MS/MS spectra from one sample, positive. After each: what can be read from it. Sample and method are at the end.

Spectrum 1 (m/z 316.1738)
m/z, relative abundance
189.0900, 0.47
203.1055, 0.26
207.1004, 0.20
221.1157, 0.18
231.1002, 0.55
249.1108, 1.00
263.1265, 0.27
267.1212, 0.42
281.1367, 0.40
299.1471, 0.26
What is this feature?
Ion C15H26NO6+, likely [M+NH4]+ of C15H22O6; structure open. (p = 0.99). It comes off at 310 s.
Assigned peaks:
  189.0900: C12H13O2+ loss of C3H13NO4
  203.1055: C13H15O2+ loss of C2H11NO4
  207.1004: C12H15O3+ loss of C3H11NO3
  221.1157: C13H17O3+ loss of C2H9NO3
  231.1002: C14H15O3+ loss of CH11NO3
  249.1108: C14H17O4+ loss of CH9NO2
  263.1265: C15H19O4+ loss of 2 H2O + NH3
  267.1212: C14H19O5+ loss of CH7NO
  281.1367: C15H21O5+ loss of H2O + NH3
  299.1471: C15H23O6+ loss of NH3

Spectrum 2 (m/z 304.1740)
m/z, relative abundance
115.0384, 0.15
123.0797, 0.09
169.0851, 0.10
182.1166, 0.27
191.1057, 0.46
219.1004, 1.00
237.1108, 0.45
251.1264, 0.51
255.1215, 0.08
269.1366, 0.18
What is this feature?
Composition C14H26NO6+; not identified further. (p = 1.00). It comes off at 311 s.
Assigned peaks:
  115.0384: C5H7O3+ loss of C9H19NO3
  123.0797: C8H11O+ loss of C6H15NO5
  169.0851: C9H13O3+ loss of C5H13NO3
  182.1166: C10H16NO2+ loss of C4H10O4
  191.1057: C12H15O2+ loss of C2H11NO4
  219.1004: C13H15O3+ loss of CH11NO3
  237.1108: C13H17O4+ loss of CH9NO2
  251.1264: C14H19O4+ loss of 2 H2O + NH3
  255.1215: C13H19O5+ loss of CH7NO
  269.1366: C14H21O5+ loss of H2O + NH3

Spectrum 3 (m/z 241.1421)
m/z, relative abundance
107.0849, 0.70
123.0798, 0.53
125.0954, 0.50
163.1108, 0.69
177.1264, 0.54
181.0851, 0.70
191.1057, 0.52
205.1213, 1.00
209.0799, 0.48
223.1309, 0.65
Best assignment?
Ion C13H21O4+, likely [M+H]+ of C13H20O4; structure open. (p = 0.91). It comes off at 311 s.
Assigned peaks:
  107.0849: C8H11+ loss of C5H10O4
  123.0798: C8H11O+ loss of C5H10O3
  125.0954: C8H13O+ loss of C5H8O3
  163.1108: C11H15O+ loss of C2H6O3
  177.1264: C12H17O+ loss of CH2O2 + H2O
  181.0851: C10H13O3+ loss of C3H8O
  191.1057: C12H15O2+ loss of CH6O2
  205.1213: C13H17O2+ loss of 2 H2O
  223.1309: C13H19O3+ loss of H2O

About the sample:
Source given for the study: environmental samples
Study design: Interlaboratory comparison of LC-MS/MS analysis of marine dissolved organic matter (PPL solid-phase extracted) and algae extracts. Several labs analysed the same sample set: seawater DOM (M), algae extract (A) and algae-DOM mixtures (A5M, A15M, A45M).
Method: laboratory 30
Material: algae extract 45% in marine DOM
Extract: PPL solid-phase extraction
Title: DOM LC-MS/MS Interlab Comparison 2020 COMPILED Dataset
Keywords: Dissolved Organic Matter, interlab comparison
